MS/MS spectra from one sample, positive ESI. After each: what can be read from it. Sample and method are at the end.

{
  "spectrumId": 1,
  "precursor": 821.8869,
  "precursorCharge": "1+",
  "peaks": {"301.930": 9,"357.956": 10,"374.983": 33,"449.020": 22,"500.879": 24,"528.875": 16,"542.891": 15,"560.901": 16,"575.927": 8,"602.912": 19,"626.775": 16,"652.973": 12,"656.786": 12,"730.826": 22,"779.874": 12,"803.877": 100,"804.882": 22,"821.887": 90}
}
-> C19H26I3N3O9, [M+H]+: Iohexol or an isomer (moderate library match). CC(=O)N(CC(O)CO)c1c(I)c(C(=O)NCC(O)CO)c(I)c(C(=O)NCC(O)CO)c1I. (Benzene and substituted derivatives). Observed at 1.5 min.

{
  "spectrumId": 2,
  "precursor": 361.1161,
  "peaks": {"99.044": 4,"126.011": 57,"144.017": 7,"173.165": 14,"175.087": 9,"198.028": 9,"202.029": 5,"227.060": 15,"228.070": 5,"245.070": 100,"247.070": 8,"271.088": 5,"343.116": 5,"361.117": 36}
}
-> Unknown. Observed at 1.9 min.

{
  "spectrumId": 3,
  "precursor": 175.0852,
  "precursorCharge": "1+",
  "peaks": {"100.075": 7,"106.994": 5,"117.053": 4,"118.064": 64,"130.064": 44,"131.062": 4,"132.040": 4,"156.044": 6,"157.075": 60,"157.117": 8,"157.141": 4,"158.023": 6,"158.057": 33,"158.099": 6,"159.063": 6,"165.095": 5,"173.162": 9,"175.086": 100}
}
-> C10H11N2O+; most likely C10H10N2O as [M+H]+. No structure assigned. Observed at 1.9 min.
Annotated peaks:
  118.064: C8H8N+
  130.064: C9H8N+
  157.075: C10H9N2+
  158.057: C10H8NO+
  175.086: precursor
Possible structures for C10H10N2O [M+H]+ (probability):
  2-amino-1-(1H-indol-3-yl)ethanone, NCC(=O)c1c[nH]c2ccccc12: 33%
  other: 67%

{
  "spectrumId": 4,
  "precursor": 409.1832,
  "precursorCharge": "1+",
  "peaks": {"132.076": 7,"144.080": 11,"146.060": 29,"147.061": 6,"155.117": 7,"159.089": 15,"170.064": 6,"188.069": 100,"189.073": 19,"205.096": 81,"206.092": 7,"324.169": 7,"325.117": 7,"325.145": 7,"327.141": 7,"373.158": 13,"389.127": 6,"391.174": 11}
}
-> The ion is C22H25N4O4+. Class: Indoles and derivatives. Observed at 1.9 min.
Annotated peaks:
  132.076: C4H10N3O2+
  144.080: C10H10N+
  146.060: C9H8NO+
  155.117: C8H15N2O+
  188.069: C11H10NO2+
  205.096: C11H13N2O2+
  206.092: C10H12N3O2+
  324.169: C19H22N3O2+
  325.117: C18H17N2O4+
  325.145: C21H17N4+
  327.141: C17H19N4O3+
  391.174: C22H23N4O3+

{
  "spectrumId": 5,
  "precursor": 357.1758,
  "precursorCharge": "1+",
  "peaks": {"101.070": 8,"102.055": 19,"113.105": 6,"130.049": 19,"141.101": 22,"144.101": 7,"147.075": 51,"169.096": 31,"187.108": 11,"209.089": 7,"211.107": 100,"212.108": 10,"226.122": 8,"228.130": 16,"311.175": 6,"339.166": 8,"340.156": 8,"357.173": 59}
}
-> C15H25N4O6+; most likely C15H24N4O6 as [M+H]+. No structure assigned. Class: Carboxylic acids and derivatives. Observed at 2.0 min.
Annotated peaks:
  101.070: C4H9N2O+
  102.055: C4H8NO2+
  113.105: C6H13N2+
  130.049: C5H8NO3+
  141.101: C7H13N2O+
  144.101: C7H14NO2+
  147.075: C5H11N2O3+
  169.096: C8H13N2O2+
  187.108: C8H15N2O3+
  211.107: C10H15N2O3+
  212.108: C14H14NO+
  339.166: C15H23N4O5+
  357.173: precursor
Possible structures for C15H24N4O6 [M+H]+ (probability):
  CC(C)CC1NC(=O)C(CC(=O)NC(CCC(N)=O)C(=O)O)NC1=O (in silico): 12%
  other: 88%

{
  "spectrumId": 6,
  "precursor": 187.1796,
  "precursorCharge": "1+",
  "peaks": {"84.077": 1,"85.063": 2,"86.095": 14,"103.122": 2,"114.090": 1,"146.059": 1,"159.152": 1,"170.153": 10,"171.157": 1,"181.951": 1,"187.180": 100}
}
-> The ion is C10H23N2O+. Observed at 2.1 min.
Annotated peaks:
  85.063: C5H9O+
  86.095: C5H12N+
  103.122: C5H15N2+
  114.090: C6H12NO+
  170.153: C10H20NO+
  187.180: precursor

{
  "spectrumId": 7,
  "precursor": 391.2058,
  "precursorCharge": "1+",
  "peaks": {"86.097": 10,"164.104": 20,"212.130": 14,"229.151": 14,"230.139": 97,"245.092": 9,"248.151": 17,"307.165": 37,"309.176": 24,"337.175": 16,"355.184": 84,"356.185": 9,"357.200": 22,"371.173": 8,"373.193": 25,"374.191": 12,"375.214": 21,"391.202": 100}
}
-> C17H31N2O8+; most likely C17H30N2O8 as [M+H]+. No structure assigned. Class: Carboxylic acids and derivatives. Observed at 2.2 min.
Annotated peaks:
  86.097: C5H12N+
  229.151: C11H21N2O3+
  230.139: C11H20NO4+
  307.165: C16H23N2O4+
  337.175: C17H25N2O5+
  355.184: C17H27N2O6+
  373.193: C17H29N2O7+
  391.202: precursor

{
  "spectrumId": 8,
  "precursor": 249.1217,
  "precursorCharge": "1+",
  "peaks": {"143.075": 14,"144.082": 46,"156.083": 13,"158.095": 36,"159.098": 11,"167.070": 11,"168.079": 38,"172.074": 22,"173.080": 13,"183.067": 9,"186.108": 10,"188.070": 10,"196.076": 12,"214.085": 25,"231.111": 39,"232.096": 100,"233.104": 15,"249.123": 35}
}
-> Best ion formula, uncertain: C13H17N2O3+. Observed at 2.2 min.
Annotated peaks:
  144.082: C10H10N+
  158.095: C11H12N+
  167.070: C9H11O3+
  168.079: C12H10N+
  172.074: C11H10NO+
  188.070: C11H10NO2+
  196.076: C13H10NO+
  214.085: C13H12NO2+
  231.111: C13H15N2O2+
  232.096: C13H14NO3+
  249.123: precursor
Possible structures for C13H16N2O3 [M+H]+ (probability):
  2-amino-3-[2-(2-hydroxyethyl)-1H-indol-3-yl]propanoic acid, NC(Cc1c(CCO)[nH]c2ccccc12)C(=O)O: 14%
  other: 86%

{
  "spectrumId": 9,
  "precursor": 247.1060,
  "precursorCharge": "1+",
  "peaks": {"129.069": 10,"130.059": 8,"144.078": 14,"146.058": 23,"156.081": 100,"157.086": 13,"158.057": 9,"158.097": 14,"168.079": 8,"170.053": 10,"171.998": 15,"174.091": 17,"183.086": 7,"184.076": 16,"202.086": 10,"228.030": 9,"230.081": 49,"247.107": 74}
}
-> C13H15N2O3+; most likely C13H14N2O3 as [M+H]+. No structure assigned. Observed at 2.3 min.
Annotated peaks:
  129.069: C10H9+
  146.058: C9H8NO+
  156.081: C11H10N+
  158.097: C11H12N+
  168.079: C12H10N+
  174.091: C11H12NO+
  184.076: C12H10NO+
  202.086: C12H12NO2+
  230.081: C13H12NO3+
  247.107: precursor
Possible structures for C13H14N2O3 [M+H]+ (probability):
  O=C(O)C1Cc2c([nH]c3ccccc23)C(CO)N1: 43%
  2-amino-5-(1H-indol-3-yl)-4-oxopentanoic acid, NC(CC(=O)Cc1c[nH]c2ccccc12)C(=O)O: 4%
  other: 53%

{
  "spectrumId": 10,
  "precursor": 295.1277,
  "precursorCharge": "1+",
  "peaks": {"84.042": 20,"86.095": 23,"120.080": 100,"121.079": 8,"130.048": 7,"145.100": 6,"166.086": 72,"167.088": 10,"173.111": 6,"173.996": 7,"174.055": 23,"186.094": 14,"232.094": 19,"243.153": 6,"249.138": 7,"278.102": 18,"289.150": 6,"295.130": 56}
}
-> Formula C14H18N2O5, ion [M+H]+. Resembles Glutamylphenylalanine (NC(CCC(=O)NC(Cc1ccccc1)C(=O)O)C(=O)O) but not peak for peak; possibly an isomer. (Organic acids and derivatives > Carboxylic acids and derivatives). Observed at 2.3 min.
Annotated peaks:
  120.080: C8H10N+
  130.048: C5H8NO3+
  166.086: C9H12NO2+
  232.094: C13H14NO3+
  278.102: C14H16NO5+
  295.130: precursor

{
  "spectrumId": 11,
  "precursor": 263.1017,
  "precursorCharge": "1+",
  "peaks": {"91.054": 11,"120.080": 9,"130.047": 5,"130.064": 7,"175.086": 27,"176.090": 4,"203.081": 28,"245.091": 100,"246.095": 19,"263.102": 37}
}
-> The ion is C13H15N2O4+. Class: Carboxylic acids and derivatives. Observed at 2.4 min.
Annotated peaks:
  91.054: C7H7+
  120.080: C8H10N+
  130.047: C5H8NO3+
  130.064: C9H8N+
  175.086: C10H11N2O+
  203.081: C11H11N2O2+
  245.091: C13H13N2O3+
  263.102: precursor

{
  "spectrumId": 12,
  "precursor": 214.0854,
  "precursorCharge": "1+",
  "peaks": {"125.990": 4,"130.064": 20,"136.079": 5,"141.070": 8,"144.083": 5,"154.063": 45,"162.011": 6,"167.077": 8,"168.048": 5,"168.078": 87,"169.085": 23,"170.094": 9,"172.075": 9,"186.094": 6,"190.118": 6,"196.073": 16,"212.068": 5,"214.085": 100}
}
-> C13H12NO2+; most likely C13H11NO2 as [M+H]+. No structure assigned. Observed at 2.5 min.
Annotated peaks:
  130.064: C9H8N+
  141.070: C11H9+
  154.063: C11H8N+
  168.078: C12H10N+
  170.094: C12H12N+
  172.075: C11H10NO+
  196.073: C13H10NO+
  214.085: precursor
Possible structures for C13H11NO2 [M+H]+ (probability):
  5-(1H-indol-3-yl)penta-2,4-dienoic acid, O=C(O)C=CC=Cc1c[nH]c2ccccc12: 7%
  2-(3H-pyrrolo[1,2-a]indol-3-yl)acetic acid, O=C(O)CC1C=Cn2c1cc1ccccc12: 5%
  other: 88%

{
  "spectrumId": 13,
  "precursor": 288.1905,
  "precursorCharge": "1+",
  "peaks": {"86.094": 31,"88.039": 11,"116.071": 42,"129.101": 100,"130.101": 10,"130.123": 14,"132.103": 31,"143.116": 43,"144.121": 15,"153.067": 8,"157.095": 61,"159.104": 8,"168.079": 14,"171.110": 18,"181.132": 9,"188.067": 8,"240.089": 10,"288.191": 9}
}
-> C13H26N3O4+; most likely C13H25N3O4 as [M+H]+. No structure assigned. Observed at 2.5 min.
Annotated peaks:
  88.039: C3H6NO2+
  116.071: C5H10NO2+
  129.101: C6H13N2O+
  130.123: C7H16NO+
  143.116: C7H15N2O+
  157.095: C7H13N2O2+
  171.110: C8H15N2O2+
  181.132: C10H17N2O+
  188.067: C6H10N3O4+
  288.191: precursor
Possible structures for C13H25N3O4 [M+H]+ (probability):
  Gly-Val-Leu, CC(C)CC(NC(=O)C(NC(=O)CN)C(C)C)C(=O)O: 16%
  Gly-Leu-Val, CC(C)CC(NC(=O)CN)C(=O)NC(C(=O)O)C(C)C: 11%
  Gly-Val-Ile, CCC(C)C(NC(=O)C(NC(=O)CN)C(C)C)C(=O)O: 9%
  Gly-Ile-Val, CCC(C)C(NC(=O)CN)C(=O)NC(C(=O)O)C(C)C: 7%
  other: 57%

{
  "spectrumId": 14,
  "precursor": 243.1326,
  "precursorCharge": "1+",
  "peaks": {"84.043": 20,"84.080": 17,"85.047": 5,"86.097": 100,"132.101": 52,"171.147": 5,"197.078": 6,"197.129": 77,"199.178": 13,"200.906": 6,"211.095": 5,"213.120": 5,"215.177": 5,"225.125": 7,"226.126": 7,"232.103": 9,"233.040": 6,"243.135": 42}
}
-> The ion is C11H19N2O4+. Class: Carboxylic acids and derivatives. Observed at 2.5 min.
Annotated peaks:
  84.043: C4H6NO+
  84.080: C5H10N+
  86.097: C5H12N+
  132.101: C6H14NO2+
  171.147: C9H19N2O+
  197.078: C10H13O4+
  197.129: C10H17N2O2+
  213.120: C10H17N2O3+
  243.135: precursor
Possible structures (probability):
  Pyroglutamylleucine, CC(C)CC(NC(=O)C1CCC(=O)N1)C(=O)O as [M+H]+: 22%
  CC(C)CC1NC(=O)C(CCC(=O)O)NC1=O as [M+H]+: 11%
  Glu-Leu, CC(C)CC(NC(=O)C(N)CCC(=O)O)C(=O)O as [M+H-H2O]+: 6%
  PyroglutamylIsoleucine, CCC(C)C(NC(=O)C1CCC(=O)N1)C(=O)O as [M+H]+: 4%
  other: 57%

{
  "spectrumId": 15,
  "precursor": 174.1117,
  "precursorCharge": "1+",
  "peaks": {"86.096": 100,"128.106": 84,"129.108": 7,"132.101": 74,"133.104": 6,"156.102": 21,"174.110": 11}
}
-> The ion is C8H16NO3+. Class: Carboxylic acids and derivatives. Observed at 2.7 min.
Annotated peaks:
  86.096: C5H12N+
  128.106: C7H14NO+
  132.101: C6H14NO2+
  156.102: C8H14NO2+
  174.110: precursor
Possible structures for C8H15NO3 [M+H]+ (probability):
  N-acetyl-l-leucine, CC(=O)NC(CC(C)C)C(=O)O: 18%
  N-Acetyl-allo-isoleucine, CCC(C)C(NC(C)=O)C(=O)O: 7%
  other: 75%

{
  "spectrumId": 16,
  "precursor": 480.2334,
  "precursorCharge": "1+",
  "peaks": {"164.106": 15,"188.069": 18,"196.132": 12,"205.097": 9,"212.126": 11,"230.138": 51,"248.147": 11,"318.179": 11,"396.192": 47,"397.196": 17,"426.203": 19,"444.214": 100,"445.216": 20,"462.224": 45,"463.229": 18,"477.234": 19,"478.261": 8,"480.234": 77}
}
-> C23H34N3O8+; most likely C23H33N3O8 as [M+H]+. No structure assigned. Class: Carboxylic acids and derivatives. Observed at 2.8 min.
Annotated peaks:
  164.106: C10H14NO+
  188.069: C11H10NO2+
  196.132: C11H18NO2+
  205.097: C11H13N2O2+
  212.126: C11H18NO3+
  230.138: C11H20NO4+
  248.147: C11H22NO5+
  318.179: C17H24N3O3+
  396.192: C22H26N3O4+
  426.203: C23H28N3O5+
  444.214: C23H30N3O6+
  462.224: C23H32N3O7+
  480.234: precursor
Possible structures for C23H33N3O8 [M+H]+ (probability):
  CC(C)CC(NCC(=O)C(O)C(O)C(O)CO)C(=O)NC(Cc1c[nH]c2ccccc12)C(=O)O (in silico): 15%
  CCC(C)C(NCC(=O)C(O)C(O)C(O)CO)C(=O)NC(Cc1c[nH]c2ccccc12)C(=O)O (in silico): 4%
  other: 81%

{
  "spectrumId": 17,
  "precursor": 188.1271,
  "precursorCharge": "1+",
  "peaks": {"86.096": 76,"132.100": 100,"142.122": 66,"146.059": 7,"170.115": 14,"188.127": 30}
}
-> C9H18NO3+; most likely C9H17NO3 as [M+H]+. No structure assigned. Class: Carboxylic acids and derivatives. Observed at 3.0 min.
Annotated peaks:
  86.096: C5H12N+
  132.100: C6H14NO2+
  142.122: C8H16NO+
  170.115: C9H16NO2+
  188.127: precursor
Possible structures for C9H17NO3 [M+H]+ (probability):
  4-methyl-2-(propanoylamino)pentanoic acid, CCC(=O)NC(CC(C)C)C(=O)O: 21%
  other: 79%

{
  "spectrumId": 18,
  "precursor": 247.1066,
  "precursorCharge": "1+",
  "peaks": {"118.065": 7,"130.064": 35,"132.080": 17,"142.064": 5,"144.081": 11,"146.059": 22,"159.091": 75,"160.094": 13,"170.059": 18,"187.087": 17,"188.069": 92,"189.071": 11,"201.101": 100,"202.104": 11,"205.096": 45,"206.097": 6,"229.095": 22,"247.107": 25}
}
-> Level 2: N-Acetyltryptophan | C13H14N2O3 | [M+H]+ | CC(=O)NC(Cc1c[nH]c2ccccc12)C(=O)O. Compound class: Organic acids and derivatives / Carboxylic acids and derivatives. Observed at 3.0 min.
Annotated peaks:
  118.065: C8H8N+ from *c1c[nH]c2ccccc12
  130.064: C9H8N+ indolylmethyl (quinolinium)
  132.080: C9H10N+ from *Cc1c[nH]c2ccccc12
  142.064: C10H8N+
  144.081: C10H10N+
  146.059: C9H8NO+
  159.091: C10H11N2+ tryptophan immonium
  170.059: C11H8NO+
  187.087: C11H11N2O+
  188.069: C11H10NO2+ from *C(Cc1c[nH]c2ccccc12)C(=O)O
  201.101: C12H13N2O+
  205.096: C11H13N2O2+
  229.095: C13H13N2O2+
  247.107: precursor

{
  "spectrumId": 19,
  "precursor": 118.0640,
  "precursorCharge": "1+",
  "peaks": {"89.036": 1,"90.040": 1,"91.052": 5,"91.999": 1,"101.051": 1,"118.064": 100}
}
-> The ion is C8H8N+. Observed at 3.1 min.
Annotated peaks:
  89.036: C7H5+
  91.052: C7H7+
  118.064: precursor

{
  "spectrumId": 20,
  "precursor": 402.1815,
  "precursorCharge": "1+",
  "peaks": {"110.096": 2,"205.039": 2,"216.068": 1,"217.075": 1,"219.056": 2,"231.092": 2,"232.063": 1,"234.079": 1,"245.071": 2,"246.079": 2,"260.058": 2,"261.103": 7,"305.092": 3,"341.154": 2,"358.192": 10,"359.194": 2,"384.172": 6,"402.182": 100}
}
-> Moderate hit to moxifloxacin, COc1c(N2CC3CCCNC3C2)c(F)cc2c(=O)c(C(=O)O)cn(C3CC3)c12; C21H24FN3O4 as [M+H]+. The formula is firmer than the structure. (Organoheterocyclic compounds / Quinolines and derivatives). Observed at 3.4 min.
Annotated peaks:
  110.096: C7H12N+
  219.056: C11H8FN2O2+
  231.092: C13H12FN2O+
  245.071: C13H10FN2O2+
  261.103: C14H14FN2O2+
  358.192: C20H25FN3O2+
  384.172: C21H23FN3O3+
  402.182: precursor

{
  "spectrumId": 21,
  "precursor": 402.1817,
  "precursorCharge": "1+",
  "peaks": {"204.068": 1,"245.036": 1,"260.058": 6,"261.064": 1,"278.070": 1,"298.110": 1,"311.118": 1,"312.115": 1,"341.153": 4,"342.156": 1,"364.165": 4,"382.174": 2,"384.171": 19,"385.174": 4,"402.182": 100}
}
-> The ion is C21H25FN3O4+. Class: Quinolines and derivatives. Observed at 3.8 min.
Annotated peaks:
  245.036: C12H6FN2O3+
  311.118: C18H16FN2O2+
  312.115: C17H15FN3O2+
  382.174: C21H24N3O4+
  384.171: C21H23FN3O3+
  402.182: precursor

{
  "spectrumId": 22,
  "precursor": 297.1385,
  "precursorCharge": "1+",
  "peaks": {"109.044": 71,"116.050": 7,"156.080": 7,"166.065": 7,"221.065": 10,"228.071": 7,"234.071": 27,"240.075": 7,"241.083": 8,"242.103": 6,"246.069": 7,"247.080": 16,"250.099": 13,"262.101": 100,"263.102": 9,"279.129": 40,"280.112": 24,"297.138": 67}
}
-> C18H17FN2O, [M+H]+: Didesmethyl-citalopram or an isomer (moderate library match). N#Cc1ccc2c(c1)COC2(CCCN)c1ccc(F)cc1. Observed at 3.9 min.
Annotated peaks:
  109.044: C7H6F+
  234.071: C16H9FN+
  262.101: C18H13FN+
  279.129: C18H16FN2+
  280.112: C18H15FNO+
  297.138: precursor

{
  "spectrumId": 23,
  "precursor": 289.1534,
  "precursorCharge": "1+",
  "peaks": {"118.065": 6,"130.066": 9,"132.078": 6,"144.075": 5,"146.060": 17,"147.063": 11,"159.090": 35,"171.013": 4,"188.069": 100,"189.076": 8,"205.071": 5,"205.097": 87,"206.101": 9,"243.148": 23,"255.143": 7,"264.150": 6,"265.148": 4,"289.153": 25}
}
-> [M+H]+ of C16H20N2O3. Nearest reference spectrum Trp-C5:0, CCCCC(=O)NC(Cc1c[nH]c2ccccc12)C(=O)O; the fit is partial, so an isomer is as likely. Observed at 4.0 min.
Annotated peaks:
  118.065: C8H8N+
  132.078: C9H10N+
  146.060: C9H8NO+
  159.090: C10H11N2+
  188.069: C11H10NO2+
  205.097: C11H13N2O2+
  243.148: C15H19N2O+
  289.153: precursor

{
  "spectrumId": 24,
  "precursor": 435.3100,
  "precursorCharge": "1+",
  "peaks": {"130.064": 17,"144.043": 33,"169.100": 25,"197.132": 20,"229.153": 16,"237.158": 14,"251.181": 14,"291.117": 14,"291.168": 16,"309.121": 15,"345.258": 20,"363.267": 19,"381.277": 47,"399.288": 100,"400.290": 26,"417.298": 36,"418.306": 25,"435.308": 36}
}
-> The ion is C26H43O5+. Observed at 4.2 min.
Annotated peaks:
  169.100: C13H13+
  197.132: C15H17+
  363.267: C26H35O+
  381.277: C26H37O2+
  399.288: C26H39O3+
  417.298: C26H41O4+
  435.308: precursor

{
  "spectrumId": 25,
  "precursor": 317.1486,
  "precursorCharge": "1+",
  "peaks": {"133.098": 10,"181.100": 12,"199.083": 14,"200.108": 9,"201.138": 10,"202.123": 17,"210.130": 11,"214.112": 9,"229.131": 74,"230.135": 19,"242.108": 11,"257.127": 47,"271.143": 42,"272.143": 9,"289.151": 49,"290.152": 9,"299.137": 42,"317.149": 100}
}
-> C17H21N2O4+; most likely C17H20N2O4 as [M+H]+. No structure assigned. Observed at 4.2 min.
Annotated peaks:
  133.098: C5H13N2O2+
  181.100: C14H13+
  200.108: C13H14NO+
  201.138: C13H17N2+
  202.123: C13H16NO+
  229.131: C14H17N2O+
  257.127: C15H17N2O2+
  271.143: C16H19N2O2+
  289.151: C16H21N2O3+
  299.137: C17H19N2O3+
  317.149: precursor

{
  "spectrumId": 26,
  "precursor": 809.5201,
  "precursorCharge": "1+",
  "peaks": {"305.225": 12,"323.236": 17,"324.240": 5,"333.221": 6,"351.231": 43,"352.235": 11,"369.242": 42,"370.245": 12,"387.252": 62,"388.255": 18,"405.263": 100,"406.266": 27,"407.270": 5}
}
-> The ion is C48H73O10+. Class: Steroids and steroid derivatives. Observed at 4.3 min.
Annotated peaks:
  305.225: C23H29+
  323.236: C23H31O+
  333.221: C24H29O+
  351.231: C24H31O2+
  387.252: C24H35O4+
  405.263: C24H37O5+

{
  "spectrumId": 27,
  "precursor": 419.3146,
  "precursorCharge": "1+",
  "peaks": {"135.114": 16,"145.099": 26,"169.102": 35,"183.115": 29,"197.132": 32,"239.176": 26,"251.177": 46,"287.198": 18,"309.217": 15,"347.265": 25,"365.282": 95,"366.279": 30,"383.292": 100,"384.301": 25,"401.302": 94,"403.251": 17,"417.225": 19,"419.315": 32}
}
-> The ion is C26H43O4+. Observed at 4.4 min.
Annotated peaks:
  145.099: C11H13+
  169.102: C13H13+
  183.115: C14H15+
  197.132: C15H17+
  287.198: C19H27O2+
  365.282: C26H37O+
  383.292: C26H39O2+
  401.302: C26H41O3+
  419.315: precursor

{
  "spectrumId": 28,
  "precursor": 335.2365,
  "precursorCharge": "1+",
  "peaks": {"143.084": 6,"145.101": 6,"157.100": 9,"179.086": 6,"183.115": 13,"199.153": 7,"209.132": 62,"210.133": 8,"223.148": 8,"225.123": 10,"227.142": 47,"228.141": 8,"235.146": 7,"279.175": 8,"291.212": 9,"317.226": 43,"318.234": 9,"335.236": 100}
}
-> The ion is C24H31O+. Observed at 4.5 min.
Annotated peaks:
  143.084: C11H11+
  145.101: C11H13+
  157.100: C12H13+
  179.086: C14H11+
  183.115: C14H15+
  209.132: C16H17+
  223.148: C17H19+
  227.142: C16H19O+
  235.146: C18H19+
  279.175: C20H23O+
  317.226: C24H29+
  335.236: precursor

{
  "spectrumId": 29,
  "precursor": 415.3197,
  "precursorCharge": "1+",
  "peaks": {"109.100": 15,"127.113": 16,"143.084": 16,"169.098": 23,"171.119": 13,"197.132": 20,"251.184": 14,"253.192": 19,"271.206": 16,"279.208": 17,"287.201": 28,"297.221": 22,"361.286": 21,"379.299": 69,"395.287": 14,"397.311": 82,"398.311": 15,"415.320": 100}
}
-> The ion is C27H43O3+. Observed at 4.6 min.
Annotated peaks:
  109.100: C8H13+
  143.084: C11H11+
  169.098: C13H13+
  197.132: C15H17+
  253.192: C19H25+
  271.206: C19H27O+
  287.201: C19H27O2+
  297.221: C21H29O+
  361.286: C27H37+
  379.299: C27H39O+
  397.311: C27H41O2+
  415.320: precursor

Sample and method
Sample origin: Homo sapiens
Mass spectrometer: maXis
Study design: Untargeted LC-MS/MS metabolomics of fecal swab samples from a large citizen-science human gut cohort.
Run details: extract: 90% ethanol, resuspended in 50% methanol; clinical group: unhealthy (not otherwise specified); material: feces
Title: AmericanGut3K dataset
